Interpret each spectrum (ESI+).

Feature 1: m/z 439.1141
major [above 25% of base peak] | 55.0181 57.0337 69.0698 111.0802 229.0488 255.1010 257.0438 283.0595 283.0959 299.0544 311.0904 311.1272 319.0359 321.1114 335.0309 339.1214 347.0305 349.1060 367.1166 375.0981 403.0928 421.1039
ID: Likely formula C21H23ClO8 ([M+H]+, ion C21H24ClO8+). Retention time: 314 s.
Peak formulas, by exact mass: 55.0181 C3H3O+; 57.0337 C3H5O+; 69.0698 C5H9+; 111.0802 C7H11O+; 229.0488 C13H9O4+; 255.1010 C16H15O3+ (C5H9ClO5 lost); 257.0438 C14H9O5+ (C7H15ClO3 lost); 283.0959 C17H15O4+ (C4H9ClO4 lost); 311.0904 C18H15O5+ (C3H9ClO3 lost); 311.1272 C19H19O4+ (C2H5ClO4 lost); 319.0359 C16H12ClO5+ (C5H12O3 lost); 321.1114 C20H17O4+ (CH7ClO4 lost); 335.0309 C16H12ClO6+ (C5H12O2 lost); 339.1214 C20H19O5+ (CH5ClO3 lost); 349.1060 C21H17O5+ (H7ClO3 lost); 367.1166 C21H19O6+ (H5ClO2 lost); 375.0981 C20H20ClO5+ (CH2O2 + H2O lost); 403.0928 C21H20ClO6+ (2 H2O lost); 421.1039 C21H22ClO7+ (H2O lost)

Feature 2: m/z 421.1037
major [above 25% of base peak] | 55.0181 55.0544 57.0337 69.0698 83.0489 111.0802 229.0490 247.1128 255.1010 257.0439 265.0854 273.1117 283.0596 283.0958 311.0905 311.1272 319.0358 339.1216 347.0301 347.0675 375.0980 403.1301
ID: Composition C21H22ClO7+; not identified further. Another ion of the same compound would help confirm this. Retention time: 314 s.
Peak formulas, by exact mass: 55.0181 C3H3O+; 55.0544 C4H7+; 57.0337 C3H5O+; 69.0698 C5H9+; 83.0489 C5H7O+; 111.0802 C7H11O+; 229.0490 C13H9O4+ (C8H13ClO3 lost); 255.1010 C16H15O3+ (C5H7ClO4 lost); 257.0439 C14H9O5+ (C7H13ClO2 lost); 265.0854 C17H13O3+ (C4H9ClO4 lost); 273.1117 C16H17O4+ (C5H5ClO3 lost); 283.0596 C16H11O5+ (C5H11ClO2 lost); 283.0958 C17H15O4+ (C4H7ClO3 lost); 311.0905 C18H15O5+ (C3H7ClO2 lost); 311.1272 C19H19O4+ (C2H3ClO3 lost); 319.0358 C16H12ClO5+ (C5H10O2 lost); 339.1216 C20H19O5+ (CH3ClO2 lost); 347.0301 C17H12ClO6+ (C4H10O lost); 347.0675 C18H16ClO5+ (C3H6O2 lost); 375.0980 C20H20ClO5+ (CH2O2 lost)

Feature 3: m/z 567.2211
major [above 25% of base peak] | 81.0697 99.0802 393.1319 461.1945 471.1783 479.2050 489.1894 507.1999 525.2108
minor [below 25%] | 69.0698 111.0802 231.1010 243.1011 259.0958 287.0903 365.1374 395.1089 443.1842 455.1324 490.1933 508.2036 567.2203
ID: Composition C31H35O10+; not identified further. Retention time: 315 s.
Peak formulas, by exact mass: 69.0698 C5H9+; 81.0697 C6H9+; 99.0802 C6H11O+; 111.0802 C7H11O+; 231.1010 C14H15O3+; 243.1011 C15H15O3+; 259.0958 C15H15O4+; 287.0903 C16H15O5+; 365.1374 C22H21O5+; 393.1319 C23H21O6+ (C8H14O4 lost); 443.1842 C28H27O5+ (C3H8O5 lost); 455.1324 C24H23O9+ (C7H12O lost); 461.1945 C28H29O6+ (C3H6O4 lost); 471.1783 C29H27O6+ (C2H8O4 lost); 479.2050 C28H31O7+ (C3H4O3 lost); 489.1894 C29H29O7+ (C2H6O3 lost); 507.1999 C29H31O8+ (C2H4O2 lost); 525.2108 C29H33O9+ (C2H2O lost); 567.2203 C31H35O10+ precursor

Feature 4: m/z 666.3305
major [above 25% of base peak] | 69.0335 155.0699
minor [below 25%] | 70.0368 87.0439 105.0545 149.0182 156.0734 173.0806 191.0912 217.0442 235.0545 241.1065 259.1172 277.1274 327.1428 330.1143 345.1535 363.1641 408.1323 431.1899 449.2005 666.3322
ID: Likely formula C30H48O15 ([M+NH4]+, ion C30H52NO15+). Likely class: Carboxylic acids and derivatives. Retention time: 315 s.
Ranked candidates for C30H48O15 [M+NH4]+: CCOC(=O)CC(C)OC(=O)CC(C)OC(=O)CC(C)OC(=O)CC(C)OC(=O)CC(C)OC(=O)CC(C)OC(=O)CC(C)O (in silico), p=0.22; other, p=0.78
Peak formulas, by exact mass: 69.0335 C4H5O+; 87.0439 C4H7O2+; 155.0699 C8H11O3+; 173.0806 C8H13O4+; 191.0912 C8H15O5+; 241.1065 C12H17O5+; 259.1172 C12H19O6+; 277.1274 C12H21O7+; 345.1535 C16H25O8+; 363.1641 C16H27O9+; 431.1899 C20H31O10+; 449.2005 C20H33O11+; 666.3322 C30H52NO15+ precursor

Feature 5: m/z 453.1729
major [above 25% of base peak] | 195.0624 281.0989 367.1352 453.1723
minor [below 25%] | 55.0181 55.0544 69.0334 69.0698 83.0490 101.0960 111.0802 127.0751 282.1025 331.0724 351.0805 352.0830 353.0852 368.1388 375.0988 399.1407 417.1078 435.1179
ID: Likely formula C20H30O10 ([M+Na]+, ion C20H30NaO10+). Retention time: 318 s.
Ranked candidates for C20H30O10 [M+Na]+: CC1CC(=O)OC(C)CC(=O)OC(C)CC(=O)OC(C)CC(=O)OC(C)CC(=O)O1, p=0.51; CCC1OC(=O)C(CC)OC(=O)C(CC)OC(=O)C(CC)OC(=O)C(CC)OC1=O, p=0.04; other, p=0.45
Peak formulas, by exact mass: 55.0181 C3H3O+; 55.0544 C4H7+; 69.0334 C4H5O+; 69.0698 C5H9+; 83.0490 C5H7O+; 101.0960 C6H13O+; 111.0802 C7H11O+; 195.0624 C8H12NaO4+; 281.0989 C12H18NaO6+ (C8H12O4 lost); 367.1352 C16H24NaO8+ (C4H6O2 lost); 453.1723 C20H30NaO10+ precursor

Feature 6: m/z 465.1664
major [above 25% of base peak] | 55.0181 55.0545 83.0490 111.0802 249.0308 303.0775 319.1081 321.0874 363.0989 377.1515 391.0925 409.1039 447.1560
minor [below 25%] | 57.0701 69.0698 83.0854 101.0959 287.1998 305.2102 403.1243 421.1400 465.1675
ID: Likely formula C24H29ClO7 ([M+H]+, ion C24H30ClO7+). Retention time: 318 s.
Peak formulas, by exact mass: 55.0181 C3H3O+; 55.0545 C4H7+; 57.0701 C4H9+; 69.0698 C5H9+; 83.0490 C5H7O+; 83.0854 C6H11+; 101.0959 C6H13O+; 111.0802 C7H11O+; 249.0308 C13H10ClO3+; 287.1998 C19H27O2+ (C5H3ClO5 lost); 303.0775 C17H16ClO3+ (C7H14O4 lost); 319.1081 C18H20ClO3+ (C6H10O4 lost); 321.0874 C17H18ClO4+ (C7H12O3 lost); 363.0989 C19H20ClO5+ (C5H10O2 lost); 377.1515 C21H26ClO4+ (C3H4O3 lost); 391.0925 C20H20ClO6+ (C4H10O lost); 409.1039 C20H22ClO7+ (C4H8 lost); 421.1400 C22H26ClO6+ (C2H4O lost); 447.1560 C24H28ClO6+ (H2O lost); 465.1675 C24H30ClO7+ precursor

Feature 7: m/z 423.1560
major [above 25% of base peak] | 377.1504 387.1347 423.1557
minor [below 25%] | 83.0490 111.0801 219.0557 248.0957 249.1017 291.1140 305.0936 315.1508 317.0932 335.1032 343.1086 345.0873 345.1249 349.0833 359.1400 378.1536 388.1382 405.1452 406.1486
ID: Likely formula C22H27ClO6 ([M+H]+, ion C22H28ClO6+). Retention time: 319 s.
Peak formulas, by exact mass: 111.0801 C7H11O+; 248.0957 C15H17ClO+•; 291.1140 C17H20ClO2+ (C5H8O4 lost); 305.0936 C17H18ClO3+ (C5H10O3 lost); 317.0932 C18H18ClO3+ (C4H10O3 lost); 343.1086 C20H20ClO3+ (C2H8O3 lost); 345.1249 C20H22ClO3+ (C2H6O3 lost); 349.0833 C18H18ClO5+ (C4H10O lost); 359.1400 C21H24ClO3+ (CH2O2 + H2O lost); 377.1504 C21H26ClO4+ (CH2O2 lost); 387.1347 C22H24ClO4+ (2 H2O lost); 405.1452 C22H26ClO5+ (H2O lost); 423.1557 C22H28ClO6+ precursor

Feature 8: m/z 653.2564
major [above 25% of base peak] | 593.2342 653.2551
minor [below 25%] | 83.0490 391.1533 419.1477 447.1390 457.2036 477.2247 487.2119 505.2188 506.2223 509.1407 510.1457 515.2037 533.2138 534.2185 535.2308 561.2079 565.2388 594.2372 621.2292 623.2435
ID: Likely formula C33H42O12 ([M+Na]+, ion C33H42NaO12+). Retention time: 321 s.
Peak formulas, by exact mass: 505.2188 C28H34NaO7+ (C5H8O5 lost); 561.2079 C30H34NaO9+ (C3H8O3 lost); 593.2342 C31H38NaO10+ (C2H4O2 lost); 623.2435 C32H40NaO11+ (CH2O lost); 653.2551 C33H42NaO12+ precursor

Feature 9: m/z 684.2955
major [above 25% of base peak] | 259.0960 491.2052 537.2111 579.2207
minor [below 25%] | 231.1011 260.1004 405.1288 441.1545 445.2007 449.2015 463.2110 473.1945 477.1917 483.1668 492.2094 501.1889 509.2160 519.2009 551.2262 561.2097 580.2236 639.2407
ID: No confident match or formula. Retention time: 322 s.

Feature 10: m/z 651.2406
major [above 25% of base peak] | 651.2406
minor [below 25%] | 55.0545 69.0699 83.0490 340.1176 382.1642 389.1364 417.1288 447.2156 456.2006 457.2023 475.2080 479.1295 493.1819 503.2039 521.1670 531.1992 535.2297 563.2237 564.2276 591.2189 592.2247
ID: Likely formula C33H40O12 ([M+Na]+, ion C33H40NaO12+). Retention time: 323 s.
Peak formulas, by exact mass: 55.0545 C4H7+; 69.0699 C5H9+; 83.0490 C5H7O+; 417.1288 C23H22NaO6+; 447.2156 C28H31O5+; 475.2080 C27H32NaO6+ (C6H8O6 lost); 479.1295 C24H24NaO9+ (C9H16O3 lost); 493.1819 C26H30NaO8+ (C7H10O4 lost); 563.2237 C30H36NaO9+ (C3H4O3 lost); 591.2189 C31H36NaO10+ (C2H4O2 lost); 651.2406 C33H40NaO12+ precursor

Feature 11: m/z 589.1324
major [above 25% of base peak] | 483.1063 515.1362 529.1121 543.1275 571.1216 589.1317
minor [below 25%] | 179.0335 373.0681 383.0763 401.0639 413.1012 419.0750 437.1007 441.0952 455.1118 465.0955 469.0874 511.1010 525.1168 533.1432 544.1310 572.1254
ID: Likely formula C31H24O12 ([M+H]+, ion C31H25O12+). Retention time: 327 s.
Ranked candidates for C31H24O12 [M+H]+: Chaetomanone, COC(=O)C1(C2CCC(=O)O2)CC(=O)c2c(cc3c(c2O)C2C=CC4(C3)C(=O)c3cc(C)cc(O)c3C(=O)C4(O)C2=O)O1, p=0.19; COC(=O)C12Oc3cc4c(c(O)c3C(O)=C1C(=O)CCC2O)C1C=CC2(C4)C(=O)c3cc(C)cc(O)c3C(=O)C2(O)C1=O, p=0.15; other, p=0.66
Peak formulas, by exact mass: 179.0335 C9H7O4+; 383.0763 C20H15O8+; 401.0639 C23H13O7+ (C8H12O5 lost); 413.1012 C25H17O6+ (C6H8O6 lost); 419.0750 C23H15O8+ (C8H10O4 lost); 437.1007 C27H17O6+ (C4H8O6 lost); 441.0952 C26H17O7+ (C5H8O5 lost); 455.1118 C27H19O7+ (C4H6O5 lost); 465.0955 C28H17O7+ (C3H8O5 lost); 483.1063 C28H19O8+ (C3H6O4 lost); 511.1010 C29H19O9+ (C2H6O3 lost); 525.1168 C30H21O9+ (CH2O2 + H2O lost); 529.1121 C29H21O10+ (C2H4O2 lost); 533.1432 C29H25O10+ (C2O2 lost); 543.1275 C30H23O10+ (CH2O2 lost); 571.1216 C31H23O11+ (H2O lost); 589.1317 C31H25O12+ precursor

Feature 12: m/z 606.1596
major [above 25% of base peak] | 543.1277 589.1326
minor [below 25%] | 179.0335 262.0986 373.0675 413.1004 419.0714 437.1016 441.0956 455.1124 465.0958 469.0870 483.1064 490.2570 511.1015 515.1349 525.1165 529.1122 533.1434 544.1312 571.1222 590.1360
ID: Likely formula C31H24O12 ([M+NH4]+, ion C31H28NO12+). Retention time: 327 s.
Peak formulas, by exact mass: 179.0335 C9H7O4+; 413.1004 C25H17O6+ (C6H11NO6 lost); 437.1016 C27H17O6+ (C4H11NO6 lost); 441.0956 C26H17O7+ (C5H11NO5 lost); 455.1124 C27H19O7+ (C4H9NO5 lost); 465.0958 C28H17O7+ (C3H11NO5 lost); 483.1064 C28H19O8+ (C3H9NO4 lost); 511.1015 C29H19O9+ (C2H9NO3 lost); 515.1349 C29H23O9+ (C2H5NO3 lost); 525.1165 C30H21O9+ (CH7NO3 lost); 529.1122 C29H21O10+ (C2H7NO2 lost); 533.1434 C29H25O10+ (C2H3NO2 lost); 543.1277 C30H23O10+ (CH5NO2 lost); 571.1222 C31H23O11+ (H2O + NH3 lost); 589.1326 C31H25O12+ (NH3 lost)

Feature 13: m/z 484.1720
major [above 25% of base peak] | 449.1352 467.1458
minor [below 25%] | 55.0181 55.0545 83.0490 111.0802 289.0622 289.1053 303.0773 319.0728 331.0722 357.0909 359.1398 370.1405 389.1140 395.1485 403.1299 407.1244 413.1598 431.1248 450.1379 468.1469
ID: Likely formula C23H27ClO8 ([M+NH4]+, ion C23H31ClNO8+). Retention time: 328 s.
Peak formulas, by exact mass: 55.0181 C3H3O+; 55.0545 C4H7+; 83.0490 C5H7O+; 111.0802 C7H11O+; 303.0773 C17H16ClO3+ (C6H15NO5 lost); 370.1405 C18H25ClNO5+ (C5H6O3 lost); 389.1140 C21H22ClO5+ (C2H9NO3 lost); 431.1248 C23H24ClO6+ (2 H2O + NH3 lost); 449.1352 C23H26ClO7+ (H2O + NH3 lost); 467.1458 C23H28ClO8+ (NH3 lost)

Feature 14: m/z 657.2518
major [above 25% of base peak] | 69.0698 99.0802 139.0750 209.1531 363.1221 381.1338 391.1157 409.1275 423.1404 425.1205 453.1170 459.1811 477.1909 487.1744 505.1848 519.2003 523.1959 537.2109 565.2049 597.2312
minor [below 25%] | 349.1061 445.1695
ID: Composition C34H41O13+; not identified further. Retention time: 329 s.
Peak formulas, by exact mass: 69.0698 C5H9+; 99.0802 C6H11O+; 139.0750 C8H11O2+; 209.1531 C13H21O2+; 349.1061 C21H17O5+; 363.1221 C22H19O5+; 381.1338 C22H21O6+; 391.1157 C23H19O6+; 409.1275 C23H21O7+; 425.1205 C23H21O8+; 445.1695 C20H29O11+; 453.1170 C24H21O9+; 459.1811 C28H27O6+ (C6H14O7 lost); 477.1909 C28H29O7+ (C6H12O6 lost); 505.1848 C29H29O8+ (C5H12O5 lost); 519.2003 C30H31O8+ (C4H10O5 lost); 523.1959 C29H31O9+ (C5H10O4 lost); 537.2109 C30H33O9+ (C4H8O4 lost); 565.2049 C31H33O10+ (C3H8O3 lost); 597.2312 C32H37O11+ (C2H4O2 lost)

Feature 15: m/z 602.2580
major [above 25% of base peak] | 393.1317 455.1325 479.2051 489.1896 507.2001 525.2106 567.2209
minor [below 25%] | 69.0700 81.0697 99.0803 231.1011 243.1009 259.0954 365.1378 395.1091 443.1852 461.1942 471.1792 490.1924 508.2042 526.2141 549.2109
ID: Likely formula C31H36O11 ([M+NH4]+, ion C31H40NO11+). Retention time: 330 s.
Peak formulas, by exact mass: 69.0700 C5H9+; 81.0697 C6H9+; 99.0803 C6H11O+; 231.1011 C14H15O3+; 243.1009 C15H15O3+; 259.0954 C15H15O4+; 365.1378 C22H21O5+; 393.1317 C23H21O6+; 443.1852 C28H27O5+ (C3H13NO6 lost); 455.1325 C24H23O9+ (C7H17NO2 lost); 461.1942 C28H29O6+ (C3H11NO5 lost); 471.1792 C29H27O6+ (C2H13NO5 lost); 479.2051 C28H31O7+ (C3H9NO4 lost); 489.1896 C29H29O7+ (C2H11NO4 lost); 507.2001 C29H31O8+ (C2H9NO3 lost); 525.2106 C29H33O9+ (C2H7NO2 lost); 549.2109 C31H33O9+ (2 H2O + NH3 lost); 567.2209 C31H35O10+ (H2O + NH3 lost)

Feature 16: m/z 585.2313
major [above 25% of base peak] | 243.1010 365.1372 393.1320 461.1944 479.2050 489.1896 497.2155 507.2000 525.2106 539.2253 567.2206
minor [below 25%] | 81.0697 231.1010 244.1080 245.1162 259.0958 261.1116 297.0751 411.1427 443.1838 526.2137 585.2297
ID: Composition C31H37O11+; not identified further. Retention time: 331 s.
Peak formulas, by exact mass: 81.0697 C6H9+; 231.1010 C14H15O3+; 243.1010 C15H15O3+; 244.1080 C15H16O3+•; 245.1162 C15H17O3+; 259.0958 C15H15O4+; 261.1116 C15H17O4+; 297.0751 C17H13O5+; 365.1372 C22H21O5+; 393.1320 C23H21O6+ (C8H16O5 lost); 411.1427 C23H23O7+ (C8H14O4 lost); 443.1838 C28H27O5+ (C3H10O6 lost); 461.1944 C28H29O6+ (C3H8O5 lost); 479.2050 C28H31O7+ (C3H6O4 lost); 489.1896 C29H29O7+ (C2H8O4 lost); 497.2155 C28H33O8+ (C3H4O3 lost); 507.2000 C29H31O8+ (C2H6O3 lost); 525.2106 C29H33O9+ (C2H4O2 lost); 539.2253 C30H35O9+ (CH2O2 lost); 567.2206 C31H35O10+ (H2O lost); 585.2297 C31H37O11+ precursor

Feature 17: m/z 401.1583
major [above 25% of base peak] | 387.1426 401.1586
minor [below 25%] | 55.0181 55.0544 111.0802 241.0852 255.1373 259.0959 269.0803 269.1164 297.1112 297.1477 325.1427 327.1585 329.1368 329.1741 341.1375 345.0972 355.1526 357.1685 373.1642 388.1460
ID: Composition C22H25O7+; not identified further. Retention time: 333 s.
Peak formulas, by exact mass: 55.0181 C3H3O+; 55.0544 C4H7+; 111.0802 C7H11O+; 241.0852 C15H13O3+ (C7H12O4 lost); 255.1373 C17H19O2+ (C5H6O5 lost); 259.0959 C15H15O4+ (C7H10O3 lost); 269.0803 C16H13O4+ (C6H12O3 lost); 269.1164 C17H17O3+ (C5H8O4 lost); 297.1112 C18H17O4+ (C4H8O3 lost); 297.1477 C19H21O3+ (C3H4O4 lost); 325.1427 C20H21O4+ (C2H4O3 lost); 327.1585 C20H23O4+ (C2H2O3 lost); 329.1368 C19H21O5+ (C3H4O2 lost); 329.1741 C20H25O4+ (C2O3 lost); 341.1375 C20H21O5+ (C2H4O2 lost); 345.0972 C18H17O7+ (C4H8 lost); 355.1526 C21H23O5+ (CH2O2 lost); 357.1685 C21H25O5+ (CO2 lost); 373.1642 C21H25O6+ (CO lost); 387.1426 C21H23O7+ (CH2 lost); 401.1586 C22H25O7+ precursor

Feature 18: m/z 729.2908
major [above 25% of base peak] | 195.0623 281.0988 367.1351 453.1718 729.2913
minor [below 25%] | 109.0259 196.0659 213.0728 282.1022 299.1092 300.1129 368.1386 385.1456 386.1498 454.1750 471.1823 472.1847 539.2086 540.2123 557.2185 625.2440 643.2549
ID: Likely formula C32H50O17 ([M+Na]+, ion C32H50NaO17+). Likely class: Carboxylic acids and derivatives. Retention time: 333 s.
Ranked candidates for C32H50O17 [M+Na]+: CC(O)CC(=O)OC(C)CC(=O)OC(C)CC(=O)OC(C)CC(=O)OC(C)CC(=O)OC(C)CC(=O)OC(C)CC(=O)OC(C)CC(=O)O (in silico), p=0.23; other, p=0.77
Peak formulas, by exact mass: 195.0623 C8H12NaO4+; 213.0728 C8H14NaO5+; 281.0988 C12H18NaO6+; 299.1092 C12H20NaO7+; 367.1351 C16H24NaO8+; 385.1456 C16H26NaO9+; 453.1718 C20H30NaO10+; 471.1823 C20H32NaO11+; 539.2086 C24H36NaO12+ (C8H14O5 lost); 557.2185 C24H38NaO13+ (C8H12O4 lost); 625.2440 C28H42NaO14+ (C4H8O3 lost); 643.2549 C28H44NaO15+ (C4H6O2 lost); 729.2913 C32H50NaO17+ precursor

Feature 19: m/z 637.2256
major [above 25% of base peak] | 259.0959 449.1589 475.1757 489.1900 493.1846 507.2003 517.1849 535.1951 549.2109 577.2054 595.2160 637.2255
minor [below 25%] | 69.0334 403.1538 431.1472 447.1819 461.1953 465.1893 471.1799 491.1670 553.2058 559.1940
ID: Likely formula C34H36O12 ([M+H]+, ion C34H37O12+). Retention time: 335 s.
Ranked candidates for C34H36O12 [M+H]+: CC(=O)CCCC1=CC2=C(C3=C4C=C(CCCC(C)O)OC=C4C(=O)C(C)(OC(C)=O)C3=O)C(=O)C(C)(OC(C)=O)C(=O)C2=CO1 (in silico), p=0.08; CC(=O)CCCC1=CC2=C(C3=C4CC5(CCCC(C)O5)OC=C4C(=O)C(C)(OC(C)=O)C3=O)C(=O)C(C)(OC(C)=O)C(=O)C2=CO1 (in silico), p=0.06; other, p=0.86
Peak formulas, by exact mass: 69.0334 C4H5O+; 259.0959 C15H15O4+; 403.1538 C25H23O5+; 431.1472 C26H23O6+; 449.1589 C26H25O7+ (C8H12O5 lost); 461.1953 C28H29O6+ (C6H8O6 lost); 465.1893 C27H29O7+ (C7H8O5 lost); 471.1799 C29H27O6+ (C5H10O6 lost); 475.1757 C28H27O7+ (C6H10O5 lost); 489.1900 C29H29O7+ (C5H8O5 lost); 491.1670 C28H27O8+ (C6H10O4 lost); 493.1846 C28H29O8+ (C6H8O4 lost); 507.2003 C29H31O8+ (C5H6O4 lost); 517.1849 C30H29O8+ (C4H8O4 lost); 535.1951 C30H31O9+ (C4H6O3 lost); 549.2109 C31H33O9+ (C3H4O3 lost); 553.2058 C30H33O10+ (C4H4O2 lost); 559.1940 C32H31O9+ (C2H6O3 lost); 577.2054 C32H33O10+ (C2H4O2 lost); 595.2160 C32H35O11+ (C2H2O lost); 637.2255 C34H37O12+ precursor

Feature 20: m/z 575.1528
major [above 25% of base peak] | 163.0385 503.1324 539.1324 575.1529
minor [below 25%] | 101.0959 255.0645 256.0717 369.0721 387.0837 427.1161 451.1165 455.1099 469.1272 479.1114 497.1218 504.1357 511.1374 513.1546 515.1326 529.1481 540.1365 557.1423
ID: Likely formula C31H26O11 ([M+H]+, ion C31H27O11+). Retention time: 335 s.
Peak formulas, by exact mass: 101.0959 C6H13O+; 163.0385 C9H7O3+; 255.0645 C15H11O4+; 427.1161 C26H19O6+ (C5H8O5 lost); 451.1165 C28H19O6+ (C3H8O5 lost); 455.1099 C27H19O7+ (C4H8O4 lost); 469.1272 C28H21O7+ (C3H6O4 lost); 479.1114 C29H19O7+ (C2H8O4 lost); 497.1218 C29H21O8+ (C2H6O3 lost); 503.1324 C28H23O9+ (C3H4O2 lost); 511.1374 C30H23O8+ (CH2O2 + H2O lost); 513.1546 C30H25O8+ (CH2O3 lost); 515.1326 C29H23O9+ (C2H4O2 lost); 529.1481 C30H25O9+ (CH2O2 lost); 539.1324 C31H23O9+ (2 H2O lost); 557.1423 C31H25O10+ (H2O lost); 575.1529 C31H27O11+ precursor

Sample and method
Organism: Alternaria
Instrument: Q Exactive
Method: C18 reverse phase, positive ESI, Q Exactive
Extract: ethyl acetate
Time: 3 weeks
Material: fungal culture extract
Study: Chemical and Genetic Fungal Diversity
